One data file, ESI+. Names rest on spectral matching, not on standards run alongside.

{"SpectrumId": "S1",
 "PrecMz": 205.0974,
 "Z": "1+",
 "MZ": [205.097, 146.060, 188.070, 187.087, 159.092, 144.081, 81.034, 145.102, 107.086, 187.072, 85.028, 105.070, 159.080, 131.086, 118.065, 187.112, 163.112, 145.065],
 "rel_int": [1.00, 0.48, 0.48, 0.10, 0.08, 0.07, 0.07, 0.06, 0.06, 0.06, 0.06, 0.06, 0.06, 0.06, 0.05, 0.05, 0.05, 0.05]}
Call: C11H13N2O2+; most likely C11H12N2O2 as [M+H]+. No structure assigned. Estimated probability 0.96. tR 0.9 min.
Structure candidates for C11H12N2O2 [M+H]+, most likely first: Tryptophan, NC(Cc1c[nH]c2ccccc12)C(=O)O, p=0.46; 2-(1H-indol-3-ylmethylamino)acetic acid, O=C(O)CNCc1c[nH]c2ccccc12, p=0.03; other, p=0.51
Peak formulas, by exact mass: 81.034: C5H5O+; 85.028: C4H5O2+; 105.070: C8H9+; 107.086: C8H11+; 118.065: C8H8N+; 131.086: C10H11+; 144.081: C10H10N+; 145.065: C10H9O+; 146.060: C9H8NO+; 159.092: C10H11N2+; 187.087: C11H11N2O+; 188.070: C11H10NO2+; 205.097: C11H13N2O2+ precursor

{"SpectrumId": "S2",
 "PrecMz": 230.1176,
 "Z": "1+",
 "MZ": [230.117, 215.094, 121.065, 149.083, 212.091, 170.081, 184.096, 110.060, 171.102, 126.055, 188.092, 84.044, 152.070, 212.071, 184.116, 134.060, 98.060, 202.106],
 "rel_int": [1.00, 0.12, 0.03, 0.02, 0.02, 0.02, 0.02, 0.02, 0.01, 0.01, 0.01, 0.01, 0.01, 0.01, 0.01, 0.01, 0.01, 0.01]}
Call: The ion is C14H16NO2+. Estimated probability 0.98. tR 1.0 min.
Structure candidates for C14H17NO3 [M+H-H2O]+, most likely first: 2-(furan-2-ylmethylamino)-1-(4-methoxyphenyl)ethanol, COc1ccc(C(O)CNCc2ccco2)cc1, p=0.10; other, p=0.90
Peak formulas, by exact mass: 84.044: C4H6NO+; 98.060: C5H8NO+; 110.060: C6H8NO+; 121.065: C8H9O+; 126.055: C6H8NO2+; 134.060: C8H8NO+; 149.083: C9H11NO+•; 152.070: C8H10NO2+; 215.094: C13H13NO2+•; 230.117: C14H16NO2+ precursor

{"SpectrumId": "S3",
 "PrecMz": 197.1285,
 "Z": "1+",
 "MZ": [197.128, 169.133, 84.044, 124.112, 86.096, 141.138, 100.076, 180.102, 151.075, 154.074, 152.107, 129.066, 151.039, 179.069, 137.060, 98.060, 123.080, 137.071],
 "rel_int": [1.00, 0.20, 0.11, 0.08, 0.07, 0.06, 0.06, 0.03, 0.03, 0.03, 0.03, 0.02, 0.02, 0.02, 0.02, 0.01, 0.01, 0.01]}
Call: The ion is C10H17N2O2+. Estimated probability 1.00. tR 1.4 min.
Peak formulas, by exact mass: 84.044: C4H6NO+; 86.096: C5H12N+; 98.060: C5H8NO+; 100.076: C5H10NO+; 123.080: C8H11O+; 124.112: C8H14N+; 129.066: C5H9N2O2+; 137.060: C8H9O2+; 137.071: C7H9N2O+; 141.138: C8H17N2+; 151.075: C9H11O2+; 152.107: C9H14NO+; 154.074: C7H10N2O2+•; 169.133: C9H17N2O+; 180.102: C10H14NO2+; 197.128: C10H17N2O2+ precursor

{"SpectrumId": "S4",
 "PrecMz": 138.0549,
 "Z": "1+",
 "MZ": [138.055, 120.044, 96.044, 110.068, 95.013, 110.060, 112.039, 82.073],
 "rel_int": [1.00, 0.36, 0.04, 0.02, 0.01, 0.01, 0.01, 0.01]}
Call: The ion is C7H8NO2+. Estimated probability 1.00. tR 1.2 min.
Peak formulas, by exact mass: 95.013: C5H3O2+; 96.044: C5H6NO+; 120.044: C7H6NO+; 138.055: C7H8NO2+ precursor

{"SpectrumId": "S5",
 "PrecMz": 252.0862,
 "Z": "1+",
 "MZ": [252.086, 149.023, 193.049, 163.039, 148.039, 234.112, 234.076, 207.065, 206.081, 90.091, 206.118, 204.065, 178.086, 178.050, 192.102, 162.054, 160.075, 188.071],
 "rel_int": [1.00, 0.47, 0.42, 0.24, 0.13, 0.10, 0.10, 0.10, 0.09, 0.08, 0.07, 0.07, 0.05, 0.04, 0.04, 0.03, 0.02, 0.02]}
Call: C12H14NO5+; most likely C12H13NO5 as [M+H]+. No structure assigned. Estimated probability 0.78. tR 1.2 min.
Peak formulas, by exact mass: 148.039: C8H6NO2+; 149.023: C8H5O3+; 160.075: C10H10NO+; 162.054: C9H8NO2+; 163.039: C9H7O3+; 178.050: C9H8NO3+; 178.086: C10H12NO2+; 188.071: C11H10NO2+; 193.049: C10H9O4+; 204.065: C11H10NO3+; 206.081: C11H12NO3+; 207.065: C11H11O4+; 234.076: C12H12NO4+; 252.086: C12H14NO5+ precursor

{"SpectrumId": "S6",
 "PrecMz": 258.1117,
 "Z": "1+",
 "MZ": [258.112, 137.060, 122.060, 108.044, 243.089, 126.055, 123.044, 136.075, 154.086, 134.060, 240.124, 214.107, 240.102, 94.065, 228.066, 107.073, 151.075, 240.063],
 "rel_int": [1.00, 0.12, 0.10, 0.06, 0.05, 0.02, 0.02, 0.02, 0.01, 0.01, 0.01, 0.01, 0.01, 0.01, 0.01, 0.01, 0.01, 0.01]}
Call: C15H16NO3+; most likely C15H15NO3 as [M+H]+. No structure assigned. Estimated probability 0.85. tR 1.4 min.
Peak formulas, by exact mass: 94.065: C6H8N+; 108.044: C6H6NO+; 122.060: C7H8NO+; 123.044: C7H7O2+; 126.055: C6H8NO2+; 134.060: C8H8NO+; 136.075: C8H10NO+; 137.060: C8H9O2+; 151.075: C9H11O2+; 154.086: C8H12NO2+; 228.066: C13H10NO3+; 240.102: C15H14NO2+; 243.089: C14H13NO3+•; 258.112: C15H16NO3+ precursor

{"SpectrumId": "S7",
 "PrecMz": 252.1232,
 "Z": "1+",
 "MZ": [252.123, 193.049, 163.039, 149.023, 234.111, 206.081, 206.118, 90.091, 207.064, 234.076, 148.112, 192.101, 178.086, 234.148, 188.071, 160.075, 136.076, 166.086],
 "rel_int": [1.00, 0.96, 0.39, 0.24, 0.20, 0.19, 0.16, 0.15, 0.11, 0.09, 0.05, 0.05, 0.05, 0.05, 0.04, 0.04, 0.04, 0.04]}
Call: The ion is C13H18NO4+. Estimated probability 0.99. tR 1.1 min.
Peak formulas, by exact mass: 90.091: C4H12NO+; 136.076: C8H10NO+; 148.112: C10H14N+; 149.023: C8H5O3+; 160.075: C10H10NO+; 163.039: C9H7O3+; 178.086: C10H12NO2+; 188.071: C11H10NO2+; 192.101: C11H14NO2+; 193.049: C10H9O4+; 206.081: C11H12NO3+; 206.118: C12H16NO2+; 207.064: C11H11O4+; 234.111: C13H16NO3+; 252.123: C13H18NO4+ precursor

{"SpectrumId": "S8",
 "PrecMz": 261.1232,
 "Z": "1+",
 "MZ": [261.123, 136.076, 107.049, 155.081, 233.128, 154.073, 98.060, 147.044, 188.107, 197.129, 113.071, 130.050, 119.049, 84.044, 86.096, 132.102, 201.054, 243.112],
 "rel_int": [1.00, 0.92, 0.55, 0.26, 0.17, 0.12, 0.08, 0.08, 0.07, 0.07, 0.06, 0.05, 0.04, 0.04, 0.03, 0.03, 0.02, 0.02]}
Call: C14H16N2O3, [M+H]+: cyclo(tyrosyl-prolyl) or an isomer (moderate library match). O=C1C(Cc2ccc(O)cc2)N=C(O)C2CCCN12. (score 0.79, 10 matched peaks). tR 1.2 min.
Peak formulas, by exact mass: 98.060: C5H8NO+; 107.049: C7H7O+; 113.071: C5H9N2O+; 119.049: C8H7O+; 136.076: C8H10NO+; 147.044: C9H7O2+; 154.073: C7H10N2O2+•; 155.081: C7H11N2O2+; 188.107: C12H14NO+; 233.128: C13H17N2O2+; 261.123: C14H17N2O3+ precursor

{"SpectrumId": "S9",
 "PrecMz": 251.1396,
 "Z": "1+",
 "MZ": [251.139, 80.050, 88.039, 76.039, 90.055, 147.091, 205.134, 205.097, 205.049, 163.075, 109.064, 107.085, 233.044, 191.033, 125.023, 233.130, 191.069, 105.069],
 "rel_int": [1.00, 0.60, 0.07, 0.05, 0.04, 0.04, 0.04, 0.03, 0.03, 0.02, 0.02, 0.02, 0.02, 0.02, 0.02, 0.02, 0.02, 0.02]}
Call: The ion is C13H19N2O3+. Estimated probability 0.99. tR 0.8 min.
Structure candidates for C13H19N2O3 [M]+, most likely first: O=C(O)CNC(=O)CCCCC[n+]1ccccc1 (in silico), p=0.17; other, p=0.83
Peak formulas, by exact mass: 76.039: C2H6NO2+; 80.050: C5H6N+; 88.039: C3H6NO2+; 90.055: C3H8NO2+; 147.091: C9H11N2+; 205.097: C11H13N2O2+; 205.134: C12H17N2O+; 251.139: C13H19N2O3+ precursor

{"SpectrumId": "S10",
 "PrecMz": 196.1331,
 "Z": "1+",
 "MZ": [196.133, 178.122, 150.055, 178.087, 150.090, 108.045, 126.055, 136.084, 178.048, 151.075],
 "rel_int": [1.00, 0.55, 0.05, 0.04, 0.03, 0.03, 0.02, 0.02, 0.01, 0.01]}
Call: The ion is C11H18NO2+. Estimated probability 1.00. tR 1.6 min.
Peak formulas, by exact mass: 108.045: C6H6NO+; 126.055: C6H8NO2+; 150.090: C9H12NO+; 178.122: C11H16NO+; 196.133: C11H18NO2+ precursor

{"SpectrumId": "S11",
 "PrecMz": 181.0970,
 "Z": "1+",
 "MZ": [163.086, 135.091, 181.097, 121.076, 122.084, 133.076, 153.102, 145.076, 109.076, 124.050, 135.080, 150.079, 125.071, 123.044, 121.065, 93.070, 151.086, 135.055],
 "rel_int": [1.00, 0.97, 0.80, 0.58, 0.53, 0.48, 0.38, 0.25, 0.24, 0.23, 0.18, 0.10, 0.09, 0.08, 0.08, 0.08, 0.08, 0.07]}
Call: The ion is C9H13N2O2+. Estimated probability 0.99. tR 1.0 min.
Peak formulas, by exact mass: 93.070: C7H9+; 109.076: C6H9N2+; 121.065: C8H9O+; 121.076: C7H9N2+; 122.084: C7H10N2+•; 123.044: C7H7O2+; 125.071: C6H9N2O+; 133.076: C8H9N2+; 135.055: C7H7N2O+; 145.076: C9H9N2+; 150.079: C8H10N2O+•; 151.086: C8H11N2O+; 153.102: C8H13N2O+; 163.086: C9H11N2O+; 181.097: C9H13N2O2+ precursor

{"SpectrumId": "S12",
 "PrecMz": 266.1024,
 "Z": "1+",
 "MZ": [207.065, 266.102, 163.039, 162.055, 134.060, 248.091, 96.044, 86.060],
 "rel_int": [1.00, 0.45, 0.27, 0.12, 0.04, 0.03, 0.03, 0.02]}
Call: The ion is C13H16NO5+. Estimated probability 0.95. tR 0.8 min.
Peak formulas, by exact mass: 134.060: C8H8NO+; 162.055: C9H8NO2+; 163.039: C9H7O3+; 207.065: C11H11O4+; 266.102: C13H16NO5+ precursor

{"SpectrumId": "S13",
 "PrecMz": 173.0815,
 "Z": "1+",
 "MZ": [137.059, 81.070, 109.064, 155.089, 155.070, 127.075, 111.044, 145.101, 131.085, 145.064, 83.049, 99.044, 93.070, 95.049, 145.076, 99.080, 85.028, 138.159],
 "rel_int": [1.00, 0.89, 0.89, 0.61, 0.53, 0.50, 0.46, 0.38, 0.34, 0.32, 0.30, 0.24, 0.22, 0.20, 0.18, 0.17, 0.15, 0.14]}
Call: The ion is C8H13O4+. Estimated probability 1.00. tR 1.2 min.
Peak formulas, by exact mass: 81.070: C6H9+; 83.049: C5H7O+; 85.028: C4H5O2+; 93.070: C7H9+; 95.049: C6H7O+; 99.044: C5H7O2+; 99.080: C6H11O+; 109.064: C7H9O+; 111.044: C6H7O2+; 127.075: C7H11O2+; 137.059: C8H9O2+; 155.070: C8H11O3+

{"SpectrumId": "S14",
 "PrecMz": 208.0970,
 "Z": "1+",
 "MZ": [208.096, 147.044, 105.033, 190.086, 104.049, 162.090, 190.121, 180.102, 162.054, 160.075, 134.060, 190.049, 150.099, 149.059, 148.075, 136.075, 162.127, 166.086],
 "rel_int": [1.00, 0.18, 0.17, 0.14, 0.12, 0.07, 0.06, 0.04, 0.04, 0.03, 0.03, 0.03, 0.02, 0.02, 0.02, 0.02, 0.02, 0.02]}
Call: The ion is C11H14NO3+. Estimated probability 1.00. tR 1.2 min.
Peak formulas, by exact mass: 104.049: C7H6N+; 105.033: C7H5O+; 134.060: C8H8NO+; 136.075: C8H10NO+; 147.044: C9H7O2+; 148.075: C9H10NO+; 149.059: C9H9O2+; 160.075: C10H10NO+; 162.054: C9H8NO2+; 162.090: C10H12NO+; 166.086: C9H12NO2+; 180.102: C10H14NO2+; 190.086: C11H12NO2+; 208.096: C11H14NO3+ precursor

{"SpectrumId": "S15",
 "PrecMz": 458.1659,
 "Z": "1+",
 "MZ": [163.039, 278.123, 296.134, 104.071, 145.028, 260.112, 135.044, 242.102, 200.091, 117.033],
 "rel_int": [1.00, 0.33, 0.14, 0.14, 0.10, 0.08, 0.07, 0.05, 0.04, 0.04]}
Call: C20H28NO11+; most likely C20H27NO11 as [M+H]+. No structure assigned. Estimated probability 0.99. tR 1.1 min.
Peak formulas, by exact mass: 104.071: C4H10NO2+; 135.044: C8H7O2+; 145.028: C9H5O2+; 163.039: C9H7O3+; 242.102: C11H16NO5+; 260.112: C11H18NO6+; 278.123: C11H20NO7+; 296.134: C11H22NO8+

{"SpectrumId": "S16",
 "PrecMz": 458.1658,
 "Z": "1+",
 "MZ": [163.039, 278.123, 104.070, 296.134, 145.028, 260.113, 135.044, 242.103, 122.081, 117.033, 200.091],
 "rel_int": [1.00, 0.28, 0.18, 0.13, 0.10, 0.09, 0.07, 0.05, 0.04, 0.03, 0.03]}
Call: C20H28NO11+; most likely C20H27NO11 as [M+H]+. No structure assigned. Estimated probability 0.99. tR 0.7 min.
Peak formulas, by exact mass: 104.070: C4H10NO2+; 122.081: C4H12NO3+; 135.044: C8H7O2+; 145.028: C9H5O2+; 163.039: C9H7O3+; 242.103: C11H16NO5+; 260.113: C11H18NO6+; 278.123: C11H20NO7+; 296.134: C11H22NO8+

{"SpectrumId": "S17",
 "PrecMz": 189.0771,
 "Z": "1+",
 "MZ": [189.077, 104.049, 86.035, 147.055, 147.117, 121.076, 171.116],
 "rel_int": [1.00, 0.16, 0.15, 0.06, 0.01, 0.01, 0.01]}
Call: The ion is C9H9N4O+. Estimated probability 1.00. tR 1.0 min.
Peak formulas, by exact mass: 104.049: C7H6N+; 121.076: C7H9N2+; 147.055: C8H7N2O+; 189.077: C9H9N4O+ precursor

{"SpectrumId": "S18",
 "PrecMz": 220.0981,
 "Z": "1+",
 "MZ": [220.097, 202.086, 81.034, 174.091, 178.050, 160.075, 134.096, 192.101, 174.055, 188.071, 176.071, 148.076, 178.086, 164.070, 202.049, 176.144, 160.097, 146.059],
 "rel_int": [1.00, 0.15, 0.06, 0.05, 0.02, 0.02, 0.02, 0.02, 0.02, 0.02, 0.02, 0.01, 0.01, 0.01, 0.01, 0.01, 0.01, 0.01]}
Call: The ion is C12H14NO3+. Estimated probability 0.92. tR 1.1 min.
Peak formulas, by exact mass: 81.034: C5H5O+; 134.096: C9H12N+; 146.059: C9H8NO+; 148.076: C9H10NO+; 160.075: C10H10NO+; 164.070: C9H10NO2+; 174.055: C10H8NO2+; 174.091: C11H12NO+; 176.071: C10H10NO2+; 178.050: C9H8NO3+; 178.086: C10H12NO2+; 188.071: C11H10NO2+; 192.101: C11H14NO2+; 202.086: C12H12NO2+; 220.097: C12H14NO3+ precursor

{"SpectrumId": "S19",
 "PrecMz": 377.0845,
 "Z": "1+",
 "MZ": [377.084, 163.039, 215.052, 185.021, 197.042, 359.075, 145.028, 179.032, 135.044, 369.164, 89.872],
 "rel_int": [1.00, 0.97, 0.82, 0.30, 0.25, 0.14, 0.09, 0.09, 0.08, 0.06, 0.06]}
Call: C16H18O9, seen as [M+Na]+. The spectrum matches Chlorogenic Acid, O=C(C=Cc1ccc(O)c(O)c1)OC1CC(O)(C(=O)O)CC(O)C1O (MSI level 2). Class: Organooxygen compounds. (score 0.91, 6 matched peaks). tR 0.9 min.
Peak formulas, by exact mass: 163.039: C9H7O3+ caffeoyl acylium; 179.032: C7H8NaO4+; 185.021: C9H6NaO3+; 197.042: C7H10NaO5+; 215.052: C7H12NaO6+; 377.084: C16H18NaO9+ precursor

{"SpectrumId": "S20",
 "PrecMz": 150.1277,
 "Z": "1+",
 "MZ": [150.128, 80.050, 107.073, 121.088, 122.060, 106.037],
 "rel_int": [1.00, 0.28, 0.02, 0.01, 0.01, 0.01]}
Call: The ion is C10H16N+. Class: Pyridines and derivatives. Estimated probability 1.00. tR 0.9 min.
Structure candidates for C10H16N [M]+, most likely first: 1-pentylpyridin-1-ium, CCCCC[n+]1ccccc1, p=0.16; 1-(3-methylbutyl)pyridin-1-ium, CC(C)CC[n+]1ccccc1, p=0.10; other, p=0.74
Peak formulas, by exact mass: 80.050: C5H6N+; 150.128: C10H16N+ precursor

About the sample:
Organism listed for the study: Homo sapiens
Acquired on: Q Exactive
Material: surface swab
Setting: house
Extract: ethanol
Data set: Homechem LCMS data
